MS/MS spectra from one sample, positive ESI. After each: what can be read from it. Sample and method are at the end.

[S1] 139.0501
m/z 93.045 intensiteit 117 C5H5N2+ (loss of CH2O2)
m/z 95.060 intensiteit 178 C5H7N2+ (loss of CO2)
m/z 121.040 intensiteit 972 C6H5N2O+ (loss of H2O)
m/z 122.043 intensiteit 32
m/z 139.050 intensiteit 999 C6H7N2O2+ (precursor)
Annotation: Neutral formula C6H6N2O2 ([M+H]+); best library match Urocanic acid, SMILES O=C(O)C=Cc1c[nH]cn1. Class: Organoheterocyclic compounds / Azoles. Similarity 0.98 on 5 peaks. Observed at 0.3 min.

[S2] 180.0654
m/z 95.049 intensiteit 31
m/z 105.034 intensiteit 999 C7H5O+ (loss of C2H5NO2)
m/z 106.037 intensiteit 31
m/z 132.969 intensiteit 79
m/z 150.980 intensiteit 53
Annotation: The ion is C9H10NO3+. Likely class: Benzene and substituted derivatives. Estimated probability 1.00. Observed at 0.2 min.

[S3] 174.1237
m/z 57.045 intensiteit 94 C2H5N2+
m/z 70.065 intensiteit 15 C4H8N+
m/z 71.061 intensiteit 158 C3H7N2+
m/z 84.081 intensiteit 13 C5H10N+ (loss of C2H6N2O2)
m/z 86.060 intensiteit 56 C4H8NO+ (loss of C3H8N2O)
m/z 86.097 intensiteit 10 C5H12N+ (loss of C2H4N2O2)
m/z 87.044 intensiteit 218 C4H7O2+ (loss of C3H9N3)
m/z 88.087 intensiteit 29 C3H10N3+ (loss of C4H6O2)
m/z 104.071 intensiteit 124 C4H10NO2+ (loss of C3H6N2)
m/z 114.055 intensiteit 18 C5H8NO2+ (loss of C2H8N2)
m/z 116.071 intensiteit 34 C5H10NO2+ (loss of C2H6N2)
m/z 125.071 intensiteit 19 C6H9N2O+ (loss of CH7NO)
m/z 128.071 intensiteit 8
m/z 128.107 intensiteit 8
m/z 130.086 intensiteit 8
m/z 143.082 intensiteit 40 C6H11N2O2+ (loss of CH5N)
m/z 156.102 intensiteit 7
m/z 174.124 intensiteit 999 C7H16N3O2+ (precursor)
Annotation: C7H16N3O2+; most likely C7H15N3O2 as [M+H]+. No structure assigned. Likely class: Carboxylic acids and derivatives. Estimated probability 0.98. Observed at 0.4 min.
Possible structures for C7H15N3O2 [M+H]+ (probability): CN=C(NC)NCCCC(=O)O (in silico), p=0.21 | not listed, p=0.79

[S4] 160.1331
m/z 55.055 intensiteit 153 C4H7+
m/z 59.050 intensiteit 29
m/z 60.056 intensiteit 94
m/z 60.081 intensiteit 300 C3H10N+
m/z 70.065 intensiteit 39 C4H8N+ (loss of C4H10O2)
m/z 72.081 intensiteit 39
m/z 82.065 intensiteit 34
m/z 83.049 intensiteit 107 C5H7O+ (loss of C3H11NO)
m/z 86.060 intensiteit 35
m/z 86.096 intensiteit 69 C5H12N+ (loss of C3H6O2)
m/z 98.060 intensiteit 79 C5H8NO+ (loss of C3H10O)
m/z 100.076 intensiteit 351 C5H10NO+ (loss of C3H8O)
m/z 101.060 intensiteit 967 C5H9O2+ (loss of C3H9N)
m/z 102.063 intensiteit 32
m/z 118.086 intensiteit 89 C5H12NO2+ (loss of C3H6)
m/z 142.086 intensiteit 158
m/z 160.133 intensiteit 999 C8H18NO2+ (precursor)
Annotation: The ion is C8H18NO2+. Likely class: Carboxylic acids and derivatives. Estimated probability 1.00. Observed at 0.3 min.

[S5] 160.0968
m/z 60.081 intensiteit 56 C3H10N+
m/z 70.065 intensiteit 68 C4H8N+ (loss of C3H6O3)
m/z 72.081 intensiteit 56 C4H10N+ (loss of C3H4O3)
m/z 86.060 intensiteit 79 C4H8NO+ (loss of C3H6O2)
m/z 87.044 intensiteit 86 C4H7O2+ (loss of C3H7NO)
m/z 98.060 intensiteit 352 C5H8NO+ (loss of C2H6O2)
m/z 98.096 intensiteit 207 C6H12N+ (loss of CH2O3)
m/z 100.076 intensiteit 220 C5H10NO+ (loss of C2H4O2)
m/z 101.060 intensiteit 322 C5H9O2+ (loss of C2H5NO)
m/z 114.128 intensiteit 134
m/z 115.054 intensiteit 96
m/z 124.076 intensiteit 61 C7H10NO+ (loss of 2 H2O)
m/z 132.081 intensiteit 62
m/z 142.065 intensiteit 321
m/z 142.086 intensiteit 526 C7H12NO2+ (loss of H2O)
m/z 142.123 intensiteit 104
m/z 143.069 intensiteit 71
m/z 160.097 intensiteit 999 C7H14NO3+ (precursor)
Annotation: C7H14NO3+; most likely C7H13NO3 as [M+H]+. No structure assigned. Estimated probability 0.80. Observed at 0.4 min.

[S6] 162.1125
m/z 60.081 intensiteit 182 C3H10N+
m/z 84.044 intensiteit 10
m/z 85.028 intensiteit 56 C4H5O2+ (loss of C3H11NO)
m/z 102.091 intensiteit 63 C5H12NO+ (loss of C2H4O2)
m/z 103.039 intensiteit 265 C4H7O3+ (loss of C3H9N)
m/z 162.113 intensiteit 999 C7H16NO3+ (precursor)
Annotation: The ion is C7H16NO3+. Estimated probability 1.00. Observed at 0.3 min.

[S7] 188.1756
m/z 58.066 intensiteit 61 C3H8N+
m/z 59.073 intensiteit 41
m/z 60.081 intensiteit 34
m/z 72.081 intensiteit 334 C4H10N+
m/z 76.076 intensiteit 999 C3H10NO+
m/z 84.081 intensiteit 128 C5H10N+
m/z 100.076 intensiteit 306 C5H10NO+ (loss of C4H12N2)
m/z 112.112 intensiteit 39
m/z 114.091 intensiteit 106 C6H12NO+ (loss of C3H10N2)
m/z 117.102 intensiteit 44 C5H13N2O+ (loss of C4H9N)
m/z 130.086 intensiteit 79
m/z 147.025 intensiteit 94
m/z 171.149 intensiteit 287 C9H19N2O+ (loss of NH3)
m/z 188.176 intensiteit 288 C9H22N3O+ (precursor)
Annotation: The ion is C9H22N3O+. Estimated probability 1.00. Observed at 0.3 min.
Possible structures for C9H21N3O [M+H]+ (probability): N1-Acetylspermidine, CC(=O)NCCCNCCCCN, p=0.27 | N8-Acetylspermidine, CC(=O)NCCCCNCCCN, p=0.04 | not listed, p=0.69

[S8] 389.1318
m/z 113.021 intensiteit 155 C3H6NaO3+
m/z 114.066 intensiteit 31
m/z 173.042 intensiteit 999 C5H10NaO5+
m/z 298.104 intensiteit 159 C15H17NNaO4+ (loss of C2H5NO3)
m/z 316.115 intensiteit 187 C15H19NNaO5+ (loss of C2H3NO2)
m/z 389.132 intensiteit 335 C17H22N2NaO7+ (precursor)
Annotation: C17H22N2NaO7+; most likely C17H22N2O7 as [M+Na]+. No structure assigned. Estimated probability 0.95. Observed at 0.5 min.
Possible structures for C17H22N2O7 [M+Na]+ (probability): O=C(O)C1Cc2c([nH]c3ccccc23)C(C(O)C(O)C(O)C(O)CO)N1, p=0.49 | Tryptophan 2-C-mannoside, NC(Cc1c(C2OC(CO)C(O)C(O)C2O)[nH]c2ccccc12)C(=O)O, p=0.15 | CCC(O)C(O)(O)C(O)(O)C1NC(C(=O)O)Cc2c1[nH]c1ccccc21, p=0.04 | not listed, p=0.32

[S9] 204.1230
m/z 60.081 intensiteit 163 C3H10N+
m/z 70.065 intensiteit 153 C4H8N+
m/z 71.049 intensiteit 41 C4H7O+
m/z 71.061 intensiteit 81
m/z 85.029 intensiteit 999 C4H5O2+
m/z 88.087 intensiteit 89
m/z 100.076 intensiteit 473 C5H10NO+
m/z 101.079 intensiteit 52
m/z 115.087 intensiteit 33
m/z 116.071 intensiteit 155 C5H10NO2+ (loss of C4H8O2)
m/z 126.091 intensiteit 46 C7H12NO+ (loss of C2H6O3)
m/z 134.081 intensiteit 57 C5H12NO3+ (loss of C4H6O)
m/z 144.102 intensiteit 44 C7H14NO2+ (loss of C2H4O2)
m/z 145.050 intensiteit 157 C6H9O4+ (loss of C3H9N)
m/z 157.076 intensiteit 55
m/z 158.129 intensiteit 132
m/z 172.108 intensiteit 48
m/z 204.126 intensiteit 211
Annotation: The ion is C9H18NO4+. Estimated probability 1.00. Observed at 0.4 min.

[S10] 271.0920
m/z 57.034 intensiteit 33
m/z 85.029 intensiteit 36
m/z 100.076 intensiteit 131 C5H10NO+
m/z 133.050 intensiteit 46 C5H9O4+
m/z 139.050 intensiteit 999 C6H7N2O2+
m/z 140.034 intensiteit 220 C6H6NO3+
m/z 169.134 intensiteit 161
Annotation: C11H15N2O6+; most likely C11H14N2O6 as [M+H]+. No structure assigned. Estimated probability 0.85. Observed at 0.4 min.
Possible structures for C11H14N2O6 [M+H]+ (probability): 1 Beta-ribofuranosylpyridin-4-one 3-carboxamide, NC(=O)c1cn(C2OC(CO)C(O)C2O)ccc1=O, p=0.14 | NC(=O)c1cccn(C2OC(CO)C(O)C2O)c1=O, p=0.06 | not listed, p=0.80

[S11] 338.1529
m/z 70.065 intensiteit 50 C4H8N+
m/z 84.081 intensiteit 57 C5H10N+
m/z 113.107 intensiteit 173 C6H13N2+
m/z 128.070 intensiteit 40
m/z 146.081 intensiteit 79 C6H12NO3+
m/z 150.037 intensiteit 195 C8H8NS+
m/z 172.097 intensiteit 154 C8H14NO3+
m/z 189.123 intensiteit 999 C8H17N2O3+
m/z 190.127 intensiteit 33
m/z 193.079 intensiteit 116 C10H13N2S+
m/z 338.153 intensiteit 696 C16H24N3O3S+ (precursor)
Annotation: C16H24N3O3S+; most likely C16H23N3O3S as [M+H]+. No structure assigned. Estimated probability 0.95. Observed at 0.4 min.

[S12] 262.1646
m/z 59.050 intensiteit 34
m/z 60.081 intensiteit 110 C3H10N+
m/z 85.028 intensiteit 999 C4H5O2+
m/z 114.066 intensiteit 39
m/z 144.102 intensiteit 40
m/z 145.050 intensiteit 210 C6H9O4+
m/z 185.081 intensiteit 38
m/z 262.165 intensiteit 635 C12H24NO5+ (precursor)
Annotation: acylcarnitine; CAR 5:0;O; C12H23NO5; [M+H]+. Only the carbons, unsaturation and extra oxygens of the chain are known. Observed at 0.4 min.

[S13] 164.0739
m/z 61.011 intensiteit 239 C2H5S+
m/z 87.044 intensiteit 264 C4H7O2+ (loss of C2H7NS)
m/z 101.006 intensiteit 90 C4H5OS+ (loss of C2H9NO)
m/z 119.016 intensiteit 450 C4H7O2S+ (loss of C2H7N)
m/z 147.047 intensiteit 999 C6H11O2S+ (loss of NH3)
m/z 148.051 intensiteit 42
Annotation: The ion is C6H14NO2S+. Likely class: Carboxylic acids and derivatives. Estimated probability 1.00. Observed at 0.4 min.

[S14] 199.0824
m/z 114.066 intensiteit 298 C4H8N3O+ (loss of C3H3NO2)
m/z 156.064 intensiteit 332 C5H8N4O2+•
m/z 157.072 intensiteit 31
m/z 171.088 intensiteit 999 C6H11N4O2+ (loss of CO)
m/z 181.072 intensiteit 88 C7H9N4O2+ (loss of H2O)
m/z 181.096 intensiteit 32
Annotation: C7H11N4O3+; most likely C7H10N4O3 as [M+H]+. No structure assigned. Likely class: Diazines. Estimated probability 0.99. Observed at 0.4 min.

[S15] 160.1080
m/z 55.055 intensiteit 111 C4H7+
m/z 60.056 intensiteit 116
m/z 60.081 intensiteit 116 C3H10N+
m/z 70.065 intensiteit 73 C4H8N+ (loss of C2H6N2O2)
m/z 72.081 intensiteit 55 C4H10N+ (loss of C2H4N2O2)
m/z 82.065 intensiteit 33 C5H8N+ (loss of CH6N2O2)
m/z 83.049 intensiteit 79 C5H7O+ (loss of CH7N3O)
m/z 86.060 intensiteit 105 C4H8NO+ (loss of C2H6N2O)
m/z 86.096 intensiteit 116 C5H12N+ (loss of CH2N2O2)
m/z 96.081 intensiteit 40
m/z 98.060 intensiteit 584 C5H8NO+ (loss of CH6N2O)
m/z 100.076 intensiteit 409 C5H10NO+ (loss of CH4N2O)
m/z 101.060 intensiteit 819 C5H9O2+ (loss of CH5N3)
m/z 118.086 intensiteit 101 C5H12NO2+ (loss of CH2N2)
m/z 124.076 intensiteit 92
m/z 142.086 intensiteit 809
m/z 142.123 intensiteit 109
m/z 160.108 intensiteit 999 C6H14N3O2+ (precursor)
Annotation: C6H14N3O2+; most likely C6H13N3O2 as [M+H]+. No structure assigned. Estimated probability 0.96. Observed at 0.4 min.
Possible structures for C6H13N3O2 [M+H]+ (probability): delta-guanidinovaleric acid, N=C(N)NCCCCC(=O)O, p=0.14 | not listed, p=0.86

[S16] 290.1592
m/z 60.081 intensiteit 231 C3H10N+
m/z 72.081 intensiteit 62 C4H10N+
m/z 83.049 intensiteit 34
m/z 85.028 intensiteit 999 C4H5O2+
m/z 86.032 intensiteit 30
m/z 87.044 intensiteit 78 C4H7O2+
m/z 101.060 intensiteit 182 C5H9O2+
m/z 111.044 intensiteit 320 C6H7O2+
m/z 114.066 intensiteit 35
m/z 116.071 intensiteit 45 C5H10NO2+
m/z 118.086 intensiteit 36
m/z 129.055 intensiteit 321 C6H9O3+
m/z 144.102 intensiteit 81 C7H14NO2+
m/z 147.065 intensiteit 107 C6H11O4+
m/z 181.097 intensiteit 33
m/z 213.076 intensiteit 205 C10H13O5+ (loss of C3H11NO)
m/z 231.086 intensiteit 242 C10H15O6+ (loss of C3H9N)
m/z 290.159 intensiteit 877 C13H24NO6+ (precursor)
Annotation: acylcarnitine; CAR 6:1;O2; C13H23NO6; [M+H]+. Only the carbons, unsaturation and extra oxygens of the chain are known. Observed at 0.5 min.

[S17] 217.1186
m/z 60.081 intensiteit 32 C3H10N+
m/z 70.065 intensiteit 511 C4H8N+
m/z 72.081 intensiteit 50 C4H10N+
m/z 84.081 intensiteit 126 C5H10N+
m/z 85.028 intensiteit 274 C4H5O2+
m/z 112.076 intensiteit 999 C6H10NO+
m/z 113.079 intensiteit 31
m/z 115.087 intensiteit 113 C5H11N2O+
m/z 116.071 intensiteit 45 C5H10NO2+
m/z 129.102 intensiteit 57 C6H13N2O+ (loss of C3H4O3)
m/z 130.086 intensiteit 43 C6H12NO2+ (loss of C3H5NO2)
m/z 154.123 intensiteit 35
m/z 157.097 intensiteit 140 C7H13N2O2+ (loss of C2H4O2)
m/z 158.081 intensiteit 55 C7H12NO3+ (loss of C2H5NO)
m/z 159.065 intensiteit 43 C7H11O4+ (loss of C2H6N2)
m/z 175.108 intensiteit 142 C7H15N2O3+ (loss of C2H2O)
Annotation: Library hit: 2,5-Bis(acetylamino)pentanoic acid; C9H16N2O4; [M+H]+; CC(=O)NCCCC(NC(C)=O)C(=O)O. Stereochemistry is not determined. Compound class: Organic acids and derivatives > Carboxylic acids and derivatives. Observed at 0.4 min.

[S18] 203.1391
m/z 60.081 intensiteit 49 C3H10N+
m/z 70.065 intensiteit 283 C4H8N+
m/z 71.049 intensiteit 38
m/z 71.061 intensiteit 128 C3H7N2+
m/z 85.029 intensiteit 294 C4H5O2+
m/z 88.087 intensiteit 134
m/z 100.076 intensiteit 999 C5H10NO+
m/z 115.087 intensiteit 56 C5H11N2O+ (loss of C4H8O2)
m/z 116.071 intensiteit 221 C5H10NO2+ (loss of C4H9NO)
m/z 125.107 intensiteit 42 C7H13N2+ (loss of C2H6O3)
m/z 126.091 intensiteit 103 C7H12NO+ (loss of C2H7NO2)
m/z 133.097 intensiteit 47 C5H13N2O2+ (loss of C4H6O)
m/z 143.118 intensiteit 43 C7H15N2O+ (loss of C2H4O2)
m/z 145.050 intensiteit 41
m/z 158.129 intensiteit 98
m/z 172.108 intensiteit 86
m/z 186.115 intensiteit 34
m/z 203.140 intensiteit 51 C9H19N2O3+ (precursor)
Annotation: The ion is C9H19N2O3+. Estimated probability 1.00. Observed at 0.3 min.

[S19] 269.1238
m/z 72.045 intensiteit 50 C3H6NO+
m/z 110.071 intensiteit 999 C5H8N3+ histidine immonium
m/z 114.055 intensiteit 110 C5H8NO2+ (*C(=O)CCNC(C)=O)
m/z 122.071 intensiteit 78 C6H8N3+
m/z 136.062 intensiteit 73
m/z 137.046 intensiteit 154
m/z 156.077 intensiteit 828 C6H10N3O2+ (*NC(Cc1cnc[nH]1)C(=O)O)
m/z 164.082 intensiteit 31 C8H10N3O+
m/z 210.088 intensiteit 31 C9H12N3O3+ (*CCC(=O)NC(Cc1cnc[nH]1)C(=O)O)
m/z 223.119 intensiteit 82 C10H15N4O2+ (loss of CH2O2)
m/z 251.114 intensiteit 35 C11H15N4O3+ (loss of H2O)
m/z 269.125 intensiteit 204 C11H17N4O4+ (precursor)
Annotation: C11H16N4O4, seen as [M+H]+. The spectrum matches N-Acetyl-L-carnosine, CC(=O)NCCC(=O)NC(Cc1cnc[nH]1)C(=O)O (MSI level 2). Stereochemistry is not determined. Compound class: Organic acids and derivatives > Peptidomimetics. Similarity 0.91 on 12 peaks. Observed at 0.3 min.

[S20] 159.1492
m/z 55.055 intensiteit 40
m/z 60.081 intensiteit 185 C3H10N+ (loss of C5H9NO)
m/z 72.045 intensiteit 53 C3H6NO+ (loss of C5H13N)
m/z 83.049 intensiteit 544 C5H7O+ (loss of C3H12N2)
m/z 90.977 intensiteit 56
m/z 100.076 intensiteit 999 C5H10NO+ (loss of C3H9N)
m/z 116.047 intensiteit 51
m/z 159.149 intensiteit 276 C8H19N2O+ (precursor)
Annotation: The ion is C8H19N2O+. Estimated probability 1.00. Observed at 0.2 min.
Possible structures for C8H19N2O [M]+ (probability): (5-amino-5-oxopentyl)-trimethylazanium, C[N+](C)(C)CCCCC(N)=O, p=0.16 | CC(CC(N)=O)C[N+](C)(C)C (in silico), p=0.15 | (5-amino-5-oxopentan-2-yl)-trimethylazanium, CC(CCC(N)=O)[N+](C)(C)C, p=0.09 | not listed, p=0.60

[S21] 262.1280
m/z 60.081 intensiteit 188 C3H10N+
m/z 85.028 intensiteit 999 C4H5O2+
m/z 101.023 intensiteit 34
m/z 103.039 intensiteit 58 C4H7O3+
m/z 114.066 intensiteit 189
m/z 132.065 intensiteit 46 C5H10NO3+
m/z 136.076 intensiteit 70 C8H10NO+
m/z 144.102 intensiteit 62 C7H14NO2+
m/z 145.049 intensiteit 63 C6H9O4+
m/z 203.055 intensiteit 52 C8H11O6+ (loss of C3H9N)
m/z 216.033 intensiteit 60
m/z 262.129 intensiteit 463 C11H20NO6+ (precursor)
Annotation: [M+H]+ of CAR 4:1;O2, C11H19NO6 (rule-based lipid annotation). Only the carbons, unsaturation and extra oxygens of the chain are known. Observed at 0.4 min.

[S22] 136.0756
m/z 55.055 intensiteit 69 C4H7+ (loss of C4H3NO)
m/z 55.935 intensiteit 61
m/z 56.965 intensiteit 59
m/z 57.034 intensiteit 53 C3H5O+ (loss of C5H5N)
m/z 59.050 intensiteit 51 C3H7O+ (loss of C5H3N)
m/z 61.040 intensiteit 119
m/z 79.054 intensiteit 49 C6H7+ (loss of C2H3NO)
m/z 81.001 intensiteit 65
m/z 81.070 intensiteit 139 C6H9+ (loss of C2HNO)
m/z 83.049 intensiteit 145 C5H7O+ (loss of C3H3N)
m/z 90.948 intensiteit 62
m/z 91.054 intensiteit 999 C7H7+ (loss of CH3NO)
m/z 93.070 intensiteit 61 C7H9+ (loss of HNCO)
m/z 101.060 intensiteit 129
m/z 105.070 intensiteit 61
m/z 109.065 intensiteit 130 C7H9O+ (loss of HCN)
m/z 116.997 intensiteit 69
m/z 136.076 intensiteit 608 C8H10NO+ (precursor)
Annotation: The ion is C8H10NO+. Estimated probability 1.00. Observed at 0.2 min.

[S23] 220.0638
m/z 84.044 intensiteit 280 C4H6NO+
m/z 85.028 intensiteit 117 C4H5O2+
m/z 86.032 intensiteit 70
m/z 88.039 intensiteit 944 C3H6NO2+
m/z 90.055 intensiteit 140 C3H8NO2+
m/z 112.039 intensiteit 71 C5H6NO2+
m/z 130.050 intensiteit 739 C5H8NO3+ (loss of C3H6OS)
m/z 130.065 intensiteit 332
m/z 132.044 intensiteit 124 C8H6NO+ (loss of H8O3S)
m/z 135.044 intensiteit 106 C8H7O2+ (loss of H7NO2S)
m/z 144.102 intensiteit 999 C7H14NO2+ (loss of CO2S)
m/z 145.105 intensiteit 121
m/z 147.047 intensiteit 181 C6H11O2S+ (loss of C2H3NO2)
m/z 157.076 intensiteit 427
m/z 158.060 intensiteit 510
m/z 175.087 intensiteit 955
m/z 203.081 intensiteit 351
m/z 204.066 intensiteit 67
Annotation: C8H14NO4S+; most likely C8H13NO4S as [M+H]+. No structure assigned. Likely class: Carboxylic acids and derivatives. Estimated probability 0.91. Observed at 0.4 min.
Possible structures for C8H13NO4S [M+H]+ (probability): N-acetyl-S-(1Z)-propenyl-cysteine-sulfoxide, CC=CS(=O)CC(NC(C)=O)C(=O)O, p=0.19 | not listed, p=0.81

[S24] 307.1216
m/z 122.071 intensiteit 470 C6H8N3+
m/z 144.048 intensiteit 416 C6H10NOS+
m/z 164.082 intensiteit 999 C8H10N3O+
m/z 165.086 intensiteit 34
m/z 175.023 intensiteit 124
m/z 307.121 intensiteit 47 C14H19N4O2S+ (precursor)
Annotation: C14H19N4O2S+; most likely C14H19N4O2S as [M]+. No structure assigned. Likely class: Diazines. Estimated probability 0.98. Observed at 0.4 min.
Possible structures for C14H19N4O2S [M]+ (probability): CC(=O)Nc1nc(C)ncc1C[n+]1csc(CCO)c1C (in silico), p=0.20 | CC(=O)OCCc1sc[n+](Cc2cnc(C)nc2N)c1C, p=0.09 | CC(=O)Nc1ccc(C[n+]2csc(CCO)c2C)c(N)n1, p=0.03 | not listed, p=0.68

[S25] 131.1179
m/z 60.045 intensiteit 30 C2H6NO+ (loss of C4H9N)
m/z 61.040 intensiteit 43
m/z 72.045 intensiteit 137 C3H6NO+ (loss of C3H9N)
m/z 72.081 intensiteit 457 C4H10N+ (*CCCCN)
m/z 84.044 intensiteit 65
m/z 84.081 intensiteit 75 C5H10N+ (loss of CH5NO)
m/z 86.060 intensiteit 36
m/z 86.096 intensiteit 345 C5H12N+ (loss of CH3NO)
m/z 90.055 intensiteit 416
m/z 98.024 intensiteit 72
m/z 112.112 intensiteit 39
m/z 114.091 intensiteit 999 C6H12NO+ (loss of NH3)
m/z 115.095 intensiteit 33
m/z 131.118 intensiteit 122 C6H15N2O+ (precursor)
Annotation: C6H14N2O, seen as [M+H]+. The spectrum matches N-acetylputrescine, CC(=O)NCCCCN (MSI level 2). No standard was run, so an isomer is possible. Class: Organic acids and derivatives / Carboximidic acids and derivatives. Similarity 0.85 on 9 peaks. Observed at 0.3 min.

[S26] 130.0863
m/z 56.050 intensiteit 32
m/z 83.061 intensiteit 612
m/z 84.044 intensiteit 272 C4H6NO+ (loss of C2H6O)
m/z 84.081 intensiteit 999 C5H10N+ (loss of CH2O2)
m/z 85.065 intensiteit 38
m/z 85.084 intensiteit 32
m/z 130.086 intensiteit 366 C6H12NO2+ (precursor)
Annotation: C6H12NO2+; most likely C6H11NO2 as [M+H]+. No structure assigned. Likely class: Carboxylic acids and derivatives. Estimated probability 0.99. Observed at 0.2 min.
Possible structures for C6H11NO2 [M+H]+ (probability): Pipecolic acid, O=C(O)C1CCCCN1, p=0.17 | 2-iminohexanoic acid, CCCCC(=N)C(=O)O, p=0.05 | 2-imino-3-methylpentanoic acid, CCC(C)C(=N)C(=O)O, p=0.04 | not listed, p=0.74

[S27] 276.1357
m/z 57.070 intensiteit 52 C4H9+
m/z 61.041 intensiteit 33
m/z 84.960 intensiteit 39
m/z 100.112 intensiteit 999 C6H14N+
m/z 118.954 intensiteit 32
m/z 132.057 intensiteit 42
m/z 137.947 intensiteit 33
m/z 184.052 intensiteit 151
m/z 197.890 intensiteit 49
m/z 253.881 intensiteit 65
m/z 272.009 intensiteit 38
m/z 276.136 intensiteit 181 C17H19NNaO+ (precursor)
Annotation: The ion is C17H19NNaO+. This ion alone may not settle the call. Estimated probability 0.92. Observed at 0.1 min.

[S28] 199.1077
m/z 70.065 intensiteit 96 C4H8N+
m/z 84.081 intensiteit 85 C5H10N+
m/z 114.066 intensiteit 456
m/z 121.076 intensiteit 498 C7H9N2+ (loss of C2H6O3)
m/z 133.076 intensiteit 107 C8H9N2+ (loss of CH6O3)
m/z 135.092 intensiteit 473 C8H11N2+ (loss of CH2O2 + H2O)
m/z 137.071 intensiteit 97 C7H9N2O+ (loss of C2H6O2)
m/z 140.071 intensiteit 133 C7H10NO2+ (loss of C2H5NO)
m/z 144.102 intensiteit 93 C7H14NO2+ (loss of C2HNO)
m/z 151.087 intensiteit 133 C8H11N2O+ (loss of CH4O2)
m/z 153.102 intensiteit 133 C8H13N2O+ (loss of CH2O2)
m/z 156.064 intensiteit 265
m/z 163.087 intensiteit 999 C9H11N2O+ (loss of 2 H2O)
m/z 171.088 intensiteit 794
m/z 181.083 intensiteit 104
m/z 181.097 intensiteit 681 C9H13N2O2+ (loss of H2O)
m/z 181.133 intensiteit 318
m/z 199.108 intensiteit 717 C9H15N2O3+ (precursor)
Annotation: C9H15N2O3+; most likely C9H14N2O3 as [M+H]+. No structure assigned. Estimated probability 0.96. Observed at 0.5 min.
Possible structures for C9H14N2O3 [M+H]+ (probability): 2-Methyl-3-(2',3',4'-trihydroxybutyl)pyrazine, Cc1nccnc1CC(O)C(O)CO, p=0.26 | 4-(6-methylpyrazin-2-yl)butane-1,2,3-triol, Cc1cncc(CC(O)C(O)CO)n1, p=0.13 | not listed, p=0.61

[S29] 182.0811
m/z 69.034 intensiteit 46
m/z 91.054 intensiteit 75 C7H7+ (loss of C2H5NO3)
m/z 95.049 intensiteit 31 C6H7O+ (loss of C3H5NO2)
m/z 119.049 intensiteit 237 C8H7O+ (loss of CH5NO2)
m/z 123.044 intensiteit 390 C7H7O2+ (loss of C2H5NO)
m/z 136.076 intensiteit 999 C8H10NO+ (loss of CH2O2)
m/z 137.079 intensiteit 41
m/z 147.044 intensiteit 201 C9H7O2+ (loss of H2O + NH3)
m/z 165.055 intensiteit 390 C9H9O3+ (loss of NH3)
m/z 182.081 intensiteit 45 C9H12NO3+ (precursor)
Annotation: C9H11NO3, seen as [M+H]+. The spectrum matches Tyrosine, NC(Cc1ccc(O)cc1)C(=O)O (MSI level 2). A positional isomer or stereoisomer could give the same spectrum. Belongs to Organic acids and derivatives / Carboxylic acids and derivatives. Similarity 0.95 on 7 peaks. Observed at 0.3 min.

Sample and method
Organism: Homo sapiens
Instrument: Q Exactive
Study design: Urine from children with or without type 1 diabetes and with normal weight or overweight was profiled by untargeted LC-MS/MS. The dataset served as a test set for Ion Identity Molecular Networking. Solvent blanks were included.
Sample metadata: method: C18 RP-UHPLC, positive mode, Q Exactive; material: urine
Dataset: IIN - Seed Urine Data
